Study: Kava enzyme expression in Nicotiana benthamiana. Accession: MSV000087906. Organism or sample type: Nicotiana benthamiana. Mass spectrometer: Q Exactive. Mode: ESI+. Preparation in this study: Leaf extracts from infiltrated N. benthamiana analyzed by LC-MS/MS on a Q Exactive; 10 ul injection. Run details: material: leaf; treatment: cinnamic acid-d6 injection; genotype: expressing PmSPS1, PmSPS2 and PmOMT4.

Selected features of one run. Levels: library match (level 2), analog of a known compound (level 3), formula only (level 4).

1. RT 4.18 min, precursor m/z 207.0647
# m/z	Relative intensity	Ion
91.054	0.19	C7H7+ (C4H4O4 lost)
95.085	0.28
119.049	0.65	C8H7O+ (C3H4O3 lost)
123.080	0.13	C8H11O+ (C3O3 lost)
147.044	0.70	C9H7O2+ (C2H4O2 lost)
149.095	0.11
157.039	0.07
175.039	1.00	C10H7O3+ (CH4O lost)
179.070	0.07	C10H11O3+ (CO lost)
207.065	0.23	C11H11O4+ (precursor)
Call: Composition C11H11O4+; not identified further. Likely class: Cinnamic acids and derivatives.

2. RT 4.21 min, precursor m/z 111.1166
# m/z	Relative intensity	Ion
55.054	0.15	C4H7+ (C4H8 lost)
56.965	0.04
69.070	1.00	C5H9+ (C3H6 lost)
88.023	0.04
Call: Composition C8H15+; not identified further.

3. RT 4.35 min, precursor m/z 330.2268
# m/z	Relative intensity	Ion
76.076	0.10	C3H10NO+
81.070	0.05	C6H9+
115.039	0.05	C5H7O3+
116.107	1.00	C6H14NO+
123.117	0.29	C9H15+
142.122	0.04	C8H16NO+ (C9H16O4 lost)
330.227	0.16	C17H32NO5+ (precursor)
Call: Likely formula C17H31NO5 ([M+H]+, ion C17H32NO5+). Likely class: Fatty Acyls.
Chance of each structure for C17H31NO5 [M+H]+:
  COCCN1C(C)(C)CC(OC(=O)CCCC(=O)O)CC1(C)C (in silico) (9%)
  COCCN1C(C)(C)CC(OC(=O)CCC(=O)OC)CC1(C)C (in silico) (6%)
  something else (85%)

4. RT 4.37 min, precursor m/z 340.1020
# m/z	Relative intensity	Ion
119.049	0.06	C8H7O+
147.044	0.12	C9H7O2+ (C6H11NO6 lost)
175.039	0.63	C10H7O3+ (C5H11NO5 lost)
207.065	1.00	C11H11O4+ (C4H7NO4 lost)
Call: Composition C15H18NO8+; not identified further.

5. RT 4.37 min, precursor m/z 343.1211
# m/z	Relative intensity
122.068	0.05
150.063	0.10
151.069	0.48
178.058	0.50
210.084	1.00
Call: Unknown.

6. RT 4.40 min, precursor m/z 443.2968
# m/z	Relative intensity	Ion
70.065	0.08	C4H8N+
86.096	1.00	C5H12N+
115.086	0.06	C5H11N2O+
116.070	0.09	C5H10NO2+
128.107	0.13	C7H14NO+
156.113	0.28	C7H14N3O+
158.092	0.17	C6H12N3O2+
175.119	0.68	C6H15N4O2+
271.176	0.39	C12H23N4O3+ (C8H16N2O2 lost)
443.297	0.70	C20H39N6O5+ (precursor)
Call: Likely formula C20H38N6O5 ([M+H]+, ion C20H39N6O5+).
Chance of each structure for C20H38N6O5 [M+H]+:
  Leupeptin acid, CC(=O)NC(CC(C)C)C(=O)NC(CC(C)C)C(=O)NC(CCCN=C(N)N)C(=O)O (30%)
  something else (70%)

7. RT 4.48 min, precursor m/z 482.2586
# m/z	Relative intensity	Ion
73.028	0.48	C3H5O2+
85.028	0.59	C4H5O2+
93.070	0.74	C7H9+
97.028	0.48	C5H5O2+
107.085	0.95	C8H11+
115.039	0.31	C5H7O3+
127.039	0.25	C6H7O3+
133.049	0.34	C5H9O4+
135.117	1.00	C10H15+
145.049	0.30	C6H9O4+
Call: Likely formula C21H36O11 ([M+NH4]+, ion C21H40NO11+). Likely class: Prenol lipids.

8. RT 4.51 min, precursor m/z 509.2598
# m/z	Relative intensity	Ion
72.081	0.53	C4H10N+
86.096	0.06	C5H12N+
132.102	0.07	C6H14NO2+
136.076	1.00	C8H10NO+
201.123	0.08	C9H17N2O3+
235.144	0.44	C13H19N2O2+
247.128	0.09	C10H19N2O5+
251.102	0.07	C12H15N2O4+
263.139	0.05	C14H19N2O3+
279.097	0.10	C13H15N2O5+
Call: Likely formula C24H36N4O8 ([M+H]+, ion C24H37N4O8+). Likely class: Polypeptides.
Chance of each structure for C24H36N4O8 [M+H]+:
  CC(C)CC(NC(=O)C(CC(=O)O)NC(=O)C(Cc1ccc(O)cc1)NC(=O)C(N)C(C)C)C(=O)O (in silico) (13%)
  CCC(C)C(NC(=O)C(CC(=O)O)NC(=O)C(Cc1ccc(O)cc1)NC(=O)C(N)C(C)C)C(=O)O (in silico) (3%)
  something else (84%)

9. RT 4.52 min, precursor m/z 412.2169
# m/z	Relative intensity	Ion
73.028	0.72	C3H5O2+
84.081	0.28
85.028	1.00	C4H5O2+
86.096	0.31
97.028	0.58	C5H5O2+
115.039	0.42	C5H7O3+
120.081	0.19
127.039	0.43	C6H7O3+
133.049	0.44	C5H9O4+
145.049	0.58	C6H9O4+
Call: Composition C17H34NO10+; not identified further. Likely class: Fatty Acyls.

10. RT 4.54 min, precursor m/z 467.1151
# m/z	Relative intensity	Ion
167.031	0.13	C6H8NaO4+
185.042	0.15	C6H10NaO5+
218.055	0.09
219.062	0.76	C10H12NaO4+
227.052	0.36	C8H12NaO6+
271.042	0.40	C9H12NaO8+ (C10H12O4 lost)
381.115	0.51	C16H22NaO9+ (C3H2O3 lost)
405.114	0.05	C18H22NaO9+ (CH2O3 lost)
423.125	1.00	C18H24NaO10+ (CO2 lost)
467.115	0.57	C19H24NaO12+ (precursor)
Call: Likely formula C19H24O12 ([M+Na]+, ion C19H24NaO12+). Likely class: Organooxygen compounds.

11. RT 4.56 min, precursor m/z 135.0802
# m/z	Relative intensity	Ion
71.029	0.07
79.054	0.14	C6H7+ (C3H4O lost)
103.054	0.09	C8H7+ (CH4O lost)
105.070	0.52	C8H9+ (CH2O lost)
107.085	0.06	C8H11+ (CO lost)
120.057	0.09	C8H8O+•
135.080	1.00	C9H11O+ (precursor)
Call: Composition C9H11O+; not identified further.

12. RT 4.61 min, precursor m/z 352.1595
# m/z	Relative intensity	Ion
69.070	0.83	C5H9+
85.028	0.89	C4H5O2+
87.008	0.21	C3H3O3+
97.028	0.58	C5H5O2+
105.018	0.94	C3H5O4+
109.028	0.23	C6H5O2+
127.039	1.00	C6H7O3+
145.049	0.76	C6H9O4+
159.028	0.18	C6H7O5+ (C8H19NO4 lost)
231.049	0.16
Call: Likely formula C14H22O9 ([M+NH4]+, ion C14H26NO9+).
Chance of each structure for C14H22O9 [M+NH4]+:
  CC(C)=CCOC1OC(COC(=O)CC(=O)O)C(O)C(O)C1O (in silico) (10%)
  C=CC(C)(C)OC1OC(COC(=O)CC(=O)O)C(O)C(O)C1O (in silico) (4%)
  something else (86%)

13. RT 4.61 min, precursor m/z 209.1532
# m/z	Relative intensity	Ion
55.054	0.38	C4H7+ (C9H14O2 lost)
83.049	0.60	C5H7O+ (C8H14O lost)
83.085	0.49	C6H11+ (C7H10O2 lost)
84.960	0.59
107.085	0.20	C8H11+ (C5H10O2 lost)
109.101	0.31	C8H13+ (C5H8O2 lost)
151.112	0.64	C10H15O+ (C3H6O lost)
167.143	1.00	C11H19O+ (C2H2O lost)
181.097	0.18
209.153	0.29	C13H21O2+ (precursor)
Call: Composition C13H21O2+; not identified further.

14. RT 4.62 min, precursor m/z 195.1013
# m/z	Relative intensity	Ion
89.060	0.23
105.000	0.09
136.120	0.05
145.028	0.10
151.075	0.07	C9H11O2+ (C2H4O lost)
164.083	0.16	C10H12O2+•
165.054	0.14	C9H9O3+ (C2H6 lost)
177.054	0.18
180.078	0.35	C10H12O3+•
195.102	1.00	C11H15O3+ (precursor)
Call: Composition C11H15O3+; not identified further.

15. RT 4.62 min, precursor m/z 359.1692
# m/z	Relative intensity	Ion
85.028	0.07	C4H5O2+
107.085	0.08	C8H11+
151.111	0.05	C10H15O+
167.064	0.21
167.106	0.16	C10H15O2+ (C7H12O6 lost)
179.106	0.14	C11H15O2+ (C6H12O6 lost)
197.117	1.00	C11H17O3+ (C6H10O5 lost)
Call: Likely formula C17H26O8 ([M+H]+, ion C17H27O8+).

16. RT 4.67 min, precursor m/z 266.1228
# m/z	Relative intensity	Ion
81.070	0.11	C6H9+ (C4H11NO7 lost)
83.085	0.10	C6H11+ (C4H9NO7 lost)
87.008	0.61	C3H3O3+ (C7H17NO4 lost)
99.080	0.13	C6H11O+ (C4H9NO6 lost)
105.018	1.00	C3H5O4+ (C7H15NO3 lost)
109.065	0.19	C7H9O+ (C3H11NO6 lost)
117.091	0.07	C6H13O2+ (C4H7NO5 lost)
127.075	0.56	C7H11O2+ (C3H9NO5 lost)
145.086	0.15	C7H13O3+ (C3H7NO4 lost)
231.086	0.41	C10H15O6+ (H2O + NH3 lost)
Call: Composition C10H20NO7+; not identified further.

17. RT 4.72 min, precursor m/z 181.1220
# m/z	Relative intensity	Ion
57.070	0.19	C4H9+ (C7H8O2 lost)
83.049	0.21	C5H7O+ (C6H10O lost)
93.070	0.11	C7H9+ (C4H8O2 lost)
95.049	0.10	C6H7O+ (C5H10O lost)
97.065	0.13	C6H9O+ (C5H8O lost)
121.065	0.16	C8H9O+ (C3H8O lost)
125.060	1.00	C7H9O2+ (C4H8 lost)
163.039	0.17
163.111	0.79	C11H15O+ (H2O lost)
181.122	0.42	C11H17O2+ (precursor)
Call: Composition C11H17O2+; not identified further.

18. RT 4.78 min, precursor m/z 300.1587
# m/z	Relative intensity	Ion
88.076	0.33	C4H10NO+
119.049	0.59	C8H7O+ (C10H15NO2 lost)
137.059	0.16	C8H9O2+ (C10H13NO lost)
213.091	1.00	C14H13O2+ (C4H9NO lost)
300.159	0.09	C18H22NO3+ (precursor)
Call: Likely formula C18H21NO3 ([M+H]+, ion C18H22NO3+).

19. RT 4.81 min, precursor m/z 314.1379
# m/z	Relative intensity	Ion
121.065	0.30	C8H9O+ (*CCc1ccc(O)cc1)
145.028	0.19	C9H5O2+ (C9H15NO2 lost)
147.044	0.13
177.054	1.00	C10H9O3+ feruloyl acylium
314.138	0.04	C18H20NO4+ (precursor)
Call: [M+H]+, C18H19NO4, COc1cc(C=CC(=O)NCCc2ccc(O)cc2)ccc1O, feruloyltyramine [level 2]. Compound class: Phenols.

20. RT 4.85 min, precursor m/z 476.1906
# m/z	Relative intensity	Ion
85.028	0.05	C4H5O2+
121.065	0.10	C8H9O+
145.028	0.06	C9H5O2+
177.054	1.00	C10H9O3+
314.138	0.31	C18H20NO4+ (C6H10O5 lost)
Call: Composition C24H30NO9+; not identified further. Likely class: Organooxygen compounds.

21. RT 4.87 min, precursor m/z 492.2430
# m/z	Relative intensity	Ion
85.028	0.19	C4H5O2+
95.049	0.13	C6H7O+
109.065	0.39	C7H9O+
127.039	0.20	C6H7O3+
133.101	0.37	C10H13+
153.091	0.16	C9H13O2+
173.132	0.40	C13H17+
177.054	1.00	C10H9O3+
191.143	0.26	C13H19O+
209.153	0.15	C13H21O2+
Call: Likely formula C22H34O11 ([M+NH4]+, ion C22H38NO11+).

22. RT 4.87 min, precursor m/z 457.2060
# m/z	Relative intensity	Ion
81.070	0.19	C6H9+
85.028	0.18	C4H5O2+
109.028	0.12	C6H5O2+
109.065	1.00	C7H9O+
127.039	0.21	C6H7O3+
133.101	0.59	C10H13+
135.080	0.18	C9H11O+
173.132	0.52	C13H17+
191.143	0.59	C13H19O+
209.153	0.42	C13H21O2+
Call: Likely formula C22H32O10 ([M+H]+, ion C22H33O10+).
Chance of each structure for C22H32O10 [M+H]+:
  CC1=CC(=O)CC(C)(C)C1C=CC(C)OC1OC(COC(=O)CC(=O)O)C(O)C(O)C1O (in silico) (8%)
  CC(=O)C=CC1=C(C)CC(OC2OC(COC(=O)CC(=O)O)C(O)C(O)C2O)CC1(C)C (in silico) (4%)
  something else (88%)

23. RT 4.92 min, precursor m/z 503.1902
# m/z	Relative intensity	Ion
137.059	1.00	C8H9O2+
161.059	0.19	C10H9O2+
175.075	0.30	C11H11O2+
187.075	0.15	C12H11O2+
199.075	0.08	C13H11O2+
247.075	0.06	C17H11O2+
251.106	0.28	C17H15O2+
279.101	0.27	C18H15O3+
291.101	0.12	C19H15O3+
311.127	0.22	C19H19O4+ (C7H12O6 lost)
Call: Composition C26H31O10+; not identified further.

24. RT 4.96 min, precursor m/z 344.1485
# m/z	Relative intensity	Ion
145.028	0.21	C9H5O2+ (C10H17NO3 lost)
151.076	0.06	C9H11O2+ (C10H11NO3 lost)
152.075	0.11
177.054	1.00	C10H9O3+ (C9H13NO2 lost)
Call: Composition C19H22NO5+; not identified further. Likely class: Cinnamic acids and derivatives.

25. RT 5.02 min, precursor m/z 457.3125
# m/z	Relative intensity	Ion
70.065	0.05	C4H8N+
86.096	1.00	C5H12N+
128.107	0.13	C7H14NO+
129.102	0.06	C6H13N2O+
130.086	0.13	C6H12NO2+
156.113	0.27	C7H14N3O+
172.108	0.33	C7H14N3O2+
189.134	0.05	C7H17N4O2+
285.191	0.39	C13H25N4O3+ (C8H16N2O2 lost)
457.312	0.63	C21H41N6O5+ (precursor)
Call: Likely formula C21H40N6O5 ([M+H]+, ion C21H41N6O5+).

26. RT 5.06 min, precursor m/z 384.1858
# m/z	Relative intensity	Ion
69.033	0.16	C4H5O+
85.028	1.00	C4H5O2+
87.008	0.24	C3H3O3+
97.028	0.36	C5H5O2+
99.044	0.15	C5H7O2+
105.018	0.90	C3H5O4+
109.028	0.35	C6H5O2+
127.039	0.99	C6H7O3+
145.049	0.35	C6H9O4+
159.029	0.23	C6H7O5+
Call: Likely formula C15H26O10 ([M+NH4]+, ion C15H30NO10+). Likely class: Organooxygen compounds.
Chance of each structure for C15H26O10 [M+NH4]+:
  CCCCOCCOC1OC(COC(=O)CC(=O)O)C(O)C(O)C1O (in silico) (19%)
  something else (81%)

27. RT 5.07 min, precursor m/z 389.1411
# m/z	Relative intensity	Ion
303.141	0.27	C12H24NaO7+ (C3H2O3 lost)
327.141	0.05	C14H24NaO7+ (CH2O3 lost)
345.151	1.00	C14H26NaO8+ (CO2 lost)
389.141	0.38	C15H26NaO10+ (precursor)
Call: Likely formula C15H26O10 ([M+Na]+, ion C15H26NaO10+). Likely class: Fatty Acyls.

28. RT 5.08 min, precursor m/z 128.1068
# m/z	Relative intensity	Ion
55.054	0.23	C4H7+ (C3H7NO lost)
62.019	0.16
82.065	0.44	C5H8N+ (C2H6O lost)
83.085	1.00	C6H11+ (CH3NO lost)
84.015	0.24
93.020	0.15
100.076	0.11	C5H10NO+ (C2H4 lost)
110.060	0.13
110.104	0.12
128.107	0.68	C7H14NO+ (precursor)
Call: Composition C7H14NO+; not identified further.
Chance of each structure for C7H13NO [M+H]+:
  N-Cyclohexylformamide, O=CNC1CCCCC1 (37%)
  Cyclohexanecarboxamide, NC(=O)C1CCCCC1 (6%)
  something else (57%)

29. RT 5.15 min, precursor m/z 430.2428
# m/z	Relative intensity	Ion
81.070	0.05	C6H9+
115.039	0.08	C5H7O3+
123.117	0.27	C9H15+
159.065	0.15	C7H11O4+
176.091	0.05	C7H14NO4+
216.123	1.00	C10H18NO4+
242.138	0.04	C12H20NO4+ (C9H16O4 lost)
Call: Composition C21H36NO8+; not identified further. Likely class: Carboxylic acids and derivatives.

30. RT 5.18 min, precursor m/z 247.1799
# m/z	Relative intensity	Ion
107.049	0.22	C7H7O+ (C8H16N2 lost)
132.080	0.02	C9H10N+ (C6H13NO lost)
141.054	0.03
147.091	0.03	C9H11N2+ (C6H12O lost)
149.107	0.37	C9H13N2+ (C6H10O lost)
229.169	0.04	C15H21N2+ (H2O lost)
247.180	1.00	C15H23N2O+ (precursor)
Call: Likely formula C15H22N2O ([M+H]+, ion C15H23N2O+). Likely class: Pyridines and derivatives.
Chance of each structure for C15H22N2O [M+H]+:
  CCCCCC(=O)N1CCCC1c1cccnc1 (26%)
  CC(C)CCC(=O)N1CCCC1c1cccnc1 (in silico) (7%)
  something else (67%)

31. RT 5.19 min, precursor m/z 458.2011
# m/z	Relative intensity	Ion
85.028	0.05	C4H5O2+
131.049	0.09	C9H7O+
137.060	0.67	C8H9O2+
163.075	1.00	C10H11O2+
229.085	0.09	C14H13O3+
247.096	0.05	C14H15O4+
261.112	0.16	C15H17O4+ (C6H15NO6 lost)
279.122	0.38	C15H19O5+ (C6H13NO5 lost)
Call: Likely formula C21H28O10 ([M+NH4]+, ion C21H32NO10+).

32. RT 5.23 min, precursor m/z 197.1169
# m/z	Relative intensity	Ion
72.080	0.04
107.085	0.88	C8H11+ (C3H6O3 lost)
109.101	0.04	C8H13+ (C3H4O3 lost)
133.101	0.28	C10H13+ (CH2O2 + H2O lost)
135.117	0.23	C10H15+ (CH2O3 lost)
151.112	0.05	C10H15O+ (CH2O2 lost)
155.070	0.06
161.096	0.18	C11H13O+ (2 H2O lost)
179.106	0.40	C11H15O2+ (H2O lost)
197.116	1.00	C11H17O3+ (precursor)
Call: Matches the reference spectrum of Loliolide. Formula C11H16O3, ion [M+H]+, structure CC1(C)CC(O)CC2(C)OC(=O)C=C12. Belongs to Organoheterocyclic compounds > Benzofurans.

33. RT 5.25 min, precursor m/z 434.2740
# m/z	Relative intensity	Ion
85.028	0.19	C4H5O2+
105.070	0.37	C8H9+
109.101	0.16	C8H13+
137.096	0.24	C9H13O+
161.132	1.00	C12H17+
189.164	0.14
191.179	0.16	C14H23+
201.163	0.60	C15H21+
219.174	0.74	C15H23O+
237.184	0.13	C15H25O2+ (C6H15NO6 lost)
Call: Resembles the [M+NH4]+ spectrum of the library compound (CC(=O)CCC1=C(C)C(OC2OC(CO)C(O)C(O)C2O)C(O)CC1(C)C, m/z 406.2435); the precursor differs by +C2H4. (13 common, 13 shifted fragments) So [M+NH4]+ of C21H36O8. Treat the relationship as a lead only.

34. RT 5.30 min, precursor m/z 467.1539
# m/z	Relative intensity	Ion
125.023	1.00	C6H5O3+
179.070	0.06	C10H11O3+
207.065	0.53	C11H11O4+
251.054	0.13	C12H11O6+
273.075	0.12	C15H13O5+ (C7H14O6 lost)
287.091	0.08	C16H15O5+ (C6H12O6 lost)
305.101	0.65	C16H17O6+ (C6H10O5 lost)
Call: Composition C22H27O11+; not identified further.

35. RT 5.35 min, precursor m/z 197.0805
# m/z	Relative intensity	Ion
123.044	0.06	C7H7O2+ (C3H6O2 lost)
140.047	0.50	C7H8O3+•
155.070	1.00	C8H11O3+ (C2H2O lost)
197.080	0.19	C10H13O4+ (precursor)
Call: Composition C10H13O4+; not identified further. Likely class: Organooxygen compounds.

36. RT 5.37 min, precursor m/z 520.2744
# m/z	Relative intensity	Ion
85.028	0.27	C4H5O2+
95.085	0.12	C7H11+
97.028	0.13	C5H5O2+
105.018	0.17	C3H5O4+
127.039	0.34	C6H7O3+
145.049	0.17	C6H9O4+
161.132	0.80	C12H17+
201.163	1.00	C15H21+
203.179	0.42	C15H23+
219.174	0.27	C15H23O+
Call: Likely formula C24H38O11 ([M+NH4]+, ion C24H42NO11+).

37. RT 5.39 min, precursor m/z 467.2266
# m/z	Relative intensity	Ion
85.028	0.47	C4H5O2+
95.085	0.28	C7H11+
105.070	0.26	C8H9+
109.028	0.23	C6H5O2+
127.039	0.39	C6H7O3+
145.101	0.25	C11H13+
147.117	0.29	C11H15+
161.132	0.58	C12H17+
201.163	1.00	C15H21+
203.179	0.48	C15H23+
Call: Composition C24H35O9+; not identified further. Likely class: Prenol lipids.

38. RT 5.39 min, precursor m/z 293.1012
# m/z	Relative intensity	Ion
109.065	0.05	C7H9O+ (C8H8O5 lost)
111.044	0.06	C6H7O2+ (C9H10O4 lost)
125.023	0.29	C6H5O3+ (C9H12O3 lost)
137.059	0.49	C8H9O2+ (C7H8O4 lost)
157.049	1.00	C7H9O4+ (C8H8O2 lost)
Call: Likely formula C15H16O6 ([M+H]+, ion C15H17O6+).
Chance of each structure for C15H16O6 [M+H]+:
  COc1ccc(C(O)C(O)c2cc(OC)cc(=O)o2)cc1 (in silico) (18%)
  something else (82%)
